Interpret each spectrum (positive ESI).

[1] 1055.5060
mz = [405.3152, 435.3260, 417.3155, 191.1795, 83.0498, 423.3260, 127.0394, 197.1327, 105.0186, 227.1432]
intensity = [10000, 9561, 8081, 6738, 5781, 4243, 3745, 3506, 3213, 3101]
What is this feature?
The ion is C52H79O22+. Elutes at 381 s.
Annotated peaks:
435.3260: C30H43O2+
423.3260: C29H43O2+
417.3155: C30H41O+
405.3152: C29H41O+
227.1432: C16H19O+
197.1327: C15H17+
191.1795: C14H23+
127.0394: C6H7O3+
105.0186: C3H5O4+
83.0498: C5H7O+

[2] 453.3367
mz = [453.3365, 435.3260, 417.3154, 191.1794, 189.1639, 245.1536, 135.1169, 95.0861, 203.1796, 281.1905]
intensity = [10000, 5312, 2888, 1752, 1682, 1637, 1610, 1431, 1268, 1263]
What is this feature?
The ion is C30H45O3+. Elutes at 381 s.
Annotated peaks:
453.3365: C30H45O3+ precursor
435.3260: C30H43O2+ loss of H2O
417.3154: C30H41O+ loss of 2 H2O
281.1905: C20H25O+
245.1536: C16H21O2+
203.1796: C15H23+
191.1794: C14H23+
189.1639: C14H21+
135.1169: C10H15+
95.0861: C7H11+

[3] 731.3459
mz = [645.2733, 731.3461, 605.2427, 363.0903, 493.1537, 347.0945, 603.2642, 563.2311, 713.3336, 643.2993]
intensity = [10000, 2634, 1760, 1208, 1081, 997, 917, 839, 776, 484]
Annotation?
Unassigned. Elutes at 390 s.

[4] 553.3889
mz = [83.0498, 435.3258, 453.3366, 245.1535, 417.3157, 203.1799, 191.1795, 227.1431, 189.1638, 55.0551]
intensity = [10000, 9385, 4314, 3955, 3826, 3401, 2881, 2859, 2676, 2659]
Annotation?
The ion is C35H53O5+. Elutes at 382 s.
Annotated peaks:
453.3366: C30H45O3+
435.3258: C30H43O2+
417.3157: C30H41O+
245.1535: C16H21O2+
227.1431: C16H19O+
203.1799: C15H23+
191.1795: C14H23+
189.1638: C14H21+
83.0498: C5H7O+
55.0551: C4H7+

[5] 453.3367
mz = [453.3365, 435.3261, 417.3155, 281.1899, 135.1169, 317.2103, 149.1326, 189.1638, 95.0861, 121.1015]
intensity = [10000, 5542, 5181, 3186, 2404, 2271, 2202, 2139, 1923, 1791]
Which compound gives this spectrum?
The ion is C30H45O3+. Elutes at 385 s.
Annotated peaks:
453.3365: C30H45O3+ precursor
435.3261: C30H43O2+ loss of H2O
417.3155: C30H41O+ loss of 2 H2O
281.1899: C20H25O+
189.1638: C14H21+
149.1326: C11H17+
135.1169: C10H15+
121.1015: C9H13+
95.0861: C7H11+

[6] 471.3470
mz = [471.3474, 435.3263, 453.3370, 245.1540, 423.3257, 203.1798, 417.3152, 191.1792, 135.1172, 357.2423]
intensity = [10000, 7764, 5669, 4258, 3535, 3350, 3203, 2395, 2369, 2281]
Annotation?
The ion is C30H47O4+. Elutes at 383 s.
Annotated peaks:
471.3474: C30H47O4+ precursor
453.3370: C30H45O3+ loss of H2O
435.3263: C30H43O2+ loss of 2 H2O
423.3257: C29H43O2+ loss of CH4O2
417.3152: C30H41O+ loss of 3 H2O
357.2423: C23H33O3+
245.1540: C16H21O2+
203.1798: C15H23+
191.1792: C14H23+
135.1172: C10H15+

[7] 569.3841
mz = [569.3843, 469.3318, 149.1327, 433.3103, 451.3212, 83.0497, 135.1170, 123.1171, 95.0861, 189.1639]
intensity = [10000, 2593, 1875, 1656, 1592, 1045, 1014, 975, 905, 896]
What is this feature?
The ion is C35H53O6+. Elutes at 385 s.
Annotated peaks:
569.3843: C35H53O6+ precursor
469.3318: C30H45O4+
451.3212: C30H43O3+
433.3103: C30H41O2+
189.1639: C14H21+
149.1327: C11H17+
135.1170: C10H15+
123.1171: C9H15+
95.0861: C7H11+
83.0497: C5H7O+

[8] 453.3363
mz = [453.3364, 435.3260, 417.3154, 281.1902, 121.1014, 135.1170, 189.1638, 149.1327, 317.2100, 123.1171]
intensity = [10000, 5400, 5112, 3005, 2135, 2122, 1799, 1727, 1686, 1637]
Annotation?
The ion is C30H45O3+. Elutes at 390 s.
Annotated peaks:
453.3364: C30H45O3+ precursor
435.3260: C30H43O2+ loss of H2O
417.3154: C30H41O+ loss of 2 H2O
281.1902: C20H25O+
189.1638: C14H21+
149.1327: C11H17+
135.1170: C10H15+
123.1171: C9H15+
121.1014: C9H13+

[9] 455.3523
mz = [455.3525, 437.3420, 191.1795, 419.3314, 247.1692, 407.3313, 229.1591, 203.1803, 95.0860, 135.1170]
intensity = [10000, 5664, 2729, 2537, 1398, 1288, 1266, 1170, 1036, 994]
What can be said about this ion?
The ion is C30H47O3+. Class: Prenol lipids. Elutes at 379 s.
Annotated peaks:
455.3525: C30H47O3+ precursor
437.3420: C30H45O2+ loss of H2O
419.3314: C30H43O+ loss of 2 H2O
407.3313: C29H43O+ loss of CH4O2
247.1692: C16H23O2+
229.1591: C16H21O+
203.1803: C15H23+
191.1795: C14H23+
135.1170: C10H15+
95.0860: C7H11+

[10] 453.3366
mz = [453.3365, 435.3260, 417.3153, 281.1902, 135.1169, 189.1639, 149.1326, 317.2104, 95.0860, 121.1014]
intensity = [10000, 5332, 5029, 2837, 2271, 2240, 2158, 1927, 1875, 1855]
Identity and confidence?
The ion is C30H45O3+. Elutes at 386 s.
Annotated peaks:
453.3365: C30H45O3+ precursor
435.3260: C30H43O2+ loss of H2O
417.3153: C30H41O+ loss of 2 H2O
281.1902: C20H25O+
189.1639: C14H21+
149.1326: C11H17+
135.1169: C10H15+
121.1014: C9H13+
95.0860: C7H11+

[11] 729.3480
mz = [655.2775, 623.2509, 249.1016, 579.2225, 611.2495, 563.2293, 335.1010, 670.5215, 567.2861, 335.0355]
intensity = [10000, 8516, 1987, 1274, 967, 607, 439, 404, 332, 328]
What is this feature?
No confident match or formula. Elutes at 379 s.

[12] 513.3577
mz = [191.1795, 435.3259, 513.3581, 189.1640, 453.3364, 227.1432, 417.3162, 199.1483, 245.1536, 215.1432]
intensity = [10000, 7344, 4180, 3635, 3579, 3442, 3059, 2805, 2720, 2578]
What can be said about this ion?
The ion is C32H49O5+. Elutes at 382 s.
Annotated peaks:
513.3581: C32H49O5+ precursor
453.3364: C30H45O3+ loss of C2H4O2
435.3259: C30H43O2+ loss of C2H6O3
417.3162: C30H41O+ loss of C2H8O4
245.1536: C16H21O2+
227.1432: C16H19O+
215.1432: C15H19O+
199.1483: C15H19+
191.1795: C14H23+
189.1640: C14H21+

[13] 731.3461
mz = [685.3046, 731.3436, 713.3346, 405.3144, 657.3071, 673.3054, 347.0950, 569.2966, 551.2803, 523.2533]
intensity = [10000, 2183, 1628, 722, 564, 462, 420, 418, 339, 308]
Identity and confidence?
Formula only (level 4): C40H47FN4O8, [M+H]+. Elutes at 386 s.
Annotated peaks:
731.3436: C40H48FN4O8+ precursor
713.3346: C40H46FN4O7+ loss of H2O
685.3046: C38H42FN4O7+ loss of C2H6O
673.3054: C37H42FN4O7+ loss of C3H6O

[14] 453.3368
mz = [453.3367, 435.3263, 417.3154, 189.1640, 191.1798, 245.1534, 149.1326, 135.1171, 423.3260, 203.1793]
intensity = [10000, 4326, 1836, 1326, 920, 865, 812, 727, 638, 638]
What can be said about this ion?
The ion is C30H45O3+. Elutes at 380 s.
Annotated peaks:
453.3367: C30H45O3+ precursor
435.3263: C30H43O2+ loss of H2O
423.3260: C29H43O2+ loss of CH2O
417.3154: C30H41O+ loss of 2 H2O
245.1534: C16H21O2+
203.1793: C15H23+
191.1798: C14H23+
189.1640: C14H21+
149.1326: C11H17+
135.1171: C10H15+

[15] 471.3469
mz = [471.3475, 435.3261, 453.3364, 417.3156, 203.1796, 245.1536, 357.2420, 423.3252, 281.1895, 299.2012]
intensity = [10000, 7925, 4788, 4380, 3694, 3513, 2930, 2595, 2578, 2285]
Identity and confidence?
The ion is C30H47O4+. Elutes at 387 s.
Annotated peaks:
471.3475: C30H47O4+ precursor
453.3364: C30H45O3+ loss of H2O
435.3261: C30H43O2+ loss of 2 H2O
417.3156: C30H41O+ loss of 3 H2O
299.2012: C20H27O2+
245.1536: C16H21O2+
203.1796: C15H23+

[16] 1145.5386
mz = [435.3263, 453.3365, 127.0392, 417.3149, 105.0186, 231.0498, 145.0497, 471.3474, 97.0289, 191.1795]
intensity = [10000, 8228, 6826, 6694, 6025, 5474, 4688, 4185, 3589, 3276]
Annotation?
The ion is C55H85O25+. Elutes at 389 s.
Annotated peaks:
471.3474: C30H47O4+
453.3365: C30H45O3+
435.3263: C30H43O2+
417.3149: C30H41O+
231.0498: C9H11O7+
191.1795: C14H23+
145.0497: C6H9O4+
127.0392: C6H7O3+
105.0186: C3H5O4+
97.0289: C5H5O2+

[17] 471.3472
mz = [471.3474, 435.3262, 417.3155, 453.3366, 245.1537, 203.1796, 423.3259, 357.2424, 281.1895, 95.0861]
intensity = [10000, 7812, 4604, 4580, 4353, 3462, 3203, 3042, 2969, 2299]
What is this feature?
The ion is C30H47O4+. Elutes at 386 s.
Annotated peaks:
471.3474: C30H47O4+ precursor
453.3366: C30H45O3+ loss of H2O
435.3262: C30H43O2+ loss of 2 H2O
423.3259: C29H43O2+ loss of CH4O2
417.3155: C30H41O+ loss of 3 H2O
357.2424: C23H33O3+
245.1537: C16H21O2+
203.1796: C15H23+
95.0861: C7H11+

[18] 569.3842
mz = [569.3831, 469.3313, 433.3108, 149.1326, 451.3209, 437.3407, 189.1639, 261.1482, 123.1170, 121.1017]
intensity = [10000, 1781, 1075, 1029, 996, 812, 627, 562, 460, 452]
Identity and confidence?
The ion is C35H53O6+. Elutes at 384 s.
Annotated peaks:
569.3831: C35H53O6+ precursor
469.3313: C30H45O4+
451.3209: C30H43O3+
433.3108: C30H41O2+
189.1639: C14H21+
149.1326: C11H17+
123.1170: C9H15+
121.1017: C9H13+

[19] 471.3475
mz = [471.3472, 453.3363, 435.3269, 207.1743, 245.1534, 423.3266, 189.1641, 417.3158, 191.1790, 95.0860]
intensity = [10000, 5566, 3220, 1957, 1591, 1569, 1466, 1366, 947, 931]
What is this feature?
The ion is C30H47O4+. Elutes at 381 s.
Annotated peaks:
471.3472: C30H47O4+ precursor
453.3363: C30H45O3+ loss of H2O
435.3269: C30H43O2+ loss of 2 H2O
423.3266: C29H43O2+ loss of CH4O2
417.3158: C30H41O+ loss of 3 H2O
245.1534: C16H21O2+
207.1743: C14H23O+
191.1790: C14H23+
189.1641: C14H21+
95.0860: C7H11+

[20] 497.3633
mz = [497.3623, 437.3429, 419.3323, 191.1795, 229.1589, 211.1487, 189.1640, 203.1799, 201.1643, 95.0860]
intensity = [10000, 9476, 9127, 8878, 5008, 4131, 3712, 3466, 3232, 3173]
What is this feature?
The ion is C32H49O4+. Elutes at 380 s.
Annotated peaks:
497.3623: C32H49O4+ precursor
437.3429: C30H45O2+ loss of C2H4O2
419.3323: C30H43O+ loss of C2H6O3
229.1589: C16H21O+
211.1487: C16H19+
203.1799: C15H23+
201.1643: C15H21+
191.1795: C14H23+
189.1640: C14H21+
95.0860: C7H11+

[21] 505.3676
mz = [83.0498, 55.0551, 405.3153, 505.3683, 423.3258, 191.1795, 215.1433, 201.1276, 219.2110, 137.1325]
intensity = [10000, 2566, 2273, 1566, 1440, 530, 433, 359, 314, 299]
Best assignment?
The ion is C34H49O3+. This ion alone may not settle the call. Elutes at 383 s.
Annotated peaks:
505.3683: C34H49O3+ precursor
423.3258: C29H43O2+ loss of C5H6O
405.3153: C29H41O+
215.1433: C15H19O+
191.1795: C14H23+
83.0498: C5H7O+
55.0551: C4H7+

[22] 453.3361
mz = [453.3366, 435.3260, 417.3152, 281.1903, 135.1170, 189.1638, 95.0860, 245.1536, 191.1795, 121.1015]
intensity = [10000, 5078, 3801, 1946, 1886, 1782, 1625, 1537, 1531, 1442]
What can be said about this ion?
The ion is C30H45O3+. Elutes at 382 s.
Annotated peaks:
453.3366: C30H45O3+ precursor
435.3260: C30H43O2+ loss of H2O
417.3152: C30H41O+ loss of 2 H2O
281.1903: C20H25O+
245.1536: C16H21O2+
191.1795: C14H23+
189.1638: C14H21+
135.1170: C10H15+
121.1015: C9H13+
95.0860: C7H11+

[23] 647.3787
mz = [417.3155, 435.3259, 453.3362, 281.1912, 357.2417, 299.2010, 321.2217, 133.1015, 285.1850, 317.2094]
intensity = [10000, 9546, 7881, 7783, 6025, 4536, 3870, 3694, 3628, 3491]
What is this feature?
The ion is C36H55O10+. Elutes at 387 s.
Annotated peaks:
453.3362: C30H45O3+
435.3259: C30H43O2+
417.3155: C30H41O+
321.2217: C23H29O+
299.2010: C20H27O2+
285.1850: C19H25O2+
281.1912: C20H25O+
133.1015: C10H13+

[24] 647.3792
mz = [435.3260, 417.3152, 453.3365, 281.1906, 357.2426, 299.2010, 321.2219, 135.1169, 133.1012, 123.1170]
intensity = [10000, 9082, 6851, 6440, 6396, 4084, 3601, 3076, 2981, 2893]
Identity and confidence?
The ion is C36H55O10+. Elutes at 386 s.
Annotated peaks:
453.3365: C30H45O3+
435.3260: C30H43O2+
417.3152: C30H41O+
357.2426: C23H33O3+
321.2219: C23H29O+
299.2010: C20H27O2+
281.1906: C20H25O+
135.1169: C10H15+
133.1012: C10H13+
123.1170: C9H15+

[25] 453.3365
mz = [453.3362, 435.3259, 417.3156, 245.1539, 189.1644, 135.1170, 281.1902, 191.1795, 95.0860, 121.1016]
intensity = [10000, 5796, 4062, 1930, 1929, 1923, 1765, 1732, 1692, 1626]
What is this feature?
The ion is C30H45O3+. Elutes at 384 s.
Annotated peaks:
453.3362: C30H45O3+ precursor
435.3259: C30H43O2+ loss of H2O
417.3156: C30H41O+ loss of 2 H2O
281.1902: C20H25O+
245.1539: C16H21O2+
191.1795: C14H23+
189.1644: C14H21+
135.1170: C10H15+
121.1016: C9H13+
95.0860: C7H11+

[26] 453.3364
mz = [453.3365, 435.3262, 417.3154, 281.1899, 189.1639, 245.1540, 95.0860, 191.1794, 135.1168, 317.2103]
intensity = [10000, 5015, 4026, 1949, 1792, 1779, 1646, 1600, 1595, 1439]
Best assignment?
The ion is C30H45O3+. Elutes at 387 s.
Annotated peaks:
453.3365: C30H45O3+ precursor
435.3262: C30H43O2+ loss of H2O
417.3154: C30H41O+ loss of 2 H2O
281.1899: C20H25O+
245.1540: C16H21O2+
191.1794: C14H23+
189.1639: C14H21+
135.1168: C10H15+
95.0860: C7H11+

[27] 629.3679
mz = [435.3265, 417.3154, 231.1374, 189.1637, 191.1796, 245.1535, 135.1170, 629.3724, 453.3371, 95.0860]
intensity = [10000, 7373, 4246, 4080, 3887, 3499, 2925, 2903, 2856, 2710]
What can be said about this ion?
The ion is C36H53O9+. Elutes at 387 s.
Annotated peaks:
629.3724: C36H53O9+ precursor
453.3371: C30H45O3+
435.3265: C30H43O2+
417.3154: C30H41O+
245.1535: C16H21O2+
191.1796: C14H23+
189.1637: C14H21+
135.1170: C10H15+
95.0860: C7H11+

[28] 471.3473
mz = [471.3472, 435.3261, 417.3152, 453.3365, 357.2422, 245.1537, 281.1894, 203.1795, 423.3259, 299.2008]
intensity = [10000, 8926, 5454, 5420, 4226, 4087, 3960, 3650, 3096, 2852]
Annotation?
The ion is C30H47O4+. Elutes at 389 s.
Annotated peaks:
471.3472: C30H47O4+ precursor
453.3365: C30H45O3+ loss of H2O
435.3261: C30H43O2+ loss of 2 H2O
423.3259: C29H43O2+ loss of CH4O2
417.3152: C30H41O+ loss of 3 H2O
357.2422: C23H33O3+
299.2008: C20H27O2+
245.1537: C16H21O2+
203.1795: C15H23+

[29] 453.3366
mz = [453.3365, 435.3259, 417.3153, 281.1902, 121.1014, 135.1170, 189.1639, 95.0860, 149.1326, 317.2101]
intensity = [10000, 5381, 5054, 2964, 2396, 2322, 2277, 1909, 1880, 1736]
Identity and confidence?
The ion is C30H45O3+. Elutes at 389 s.
Annotated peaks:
453.3365: C30H45O3+ precursor
435.3259: C30H43O2+ loss of H2O
417.3153: C30H41O+ loss of 2 H2O
281.1902: C20H25O+
189.1639: C14H21+
149.1326: C11H17+
135.1170: C10H15+
121.1014: C9H13+
95.0860: C7H11+

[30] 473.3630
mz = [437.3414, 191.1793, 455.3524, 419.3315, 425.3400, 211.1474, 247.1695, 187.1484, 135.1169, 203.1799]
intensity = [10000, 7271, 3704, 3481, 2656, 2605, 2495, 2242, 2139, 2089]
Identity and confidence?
The ion is C30H49O4+. Elutes at 379 s.
Annotated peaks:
455.3524: C30H47O3+ loss of H2O
437.3414: C30H45O2+ loss of 2 H2O
419.3315: C30H43O+ loss of 3 H2O
247.1695: C16H23O2+
203.1799: C15H23+
191.1793: C14H23+
187.1484: C14H19+
135.1169: C10H15+

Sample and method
Organism: Eryngium yuccifolium
Instrument: Orbitrap Fusion
Setting: botanical garden, adult live plants
Material: leaf
Project: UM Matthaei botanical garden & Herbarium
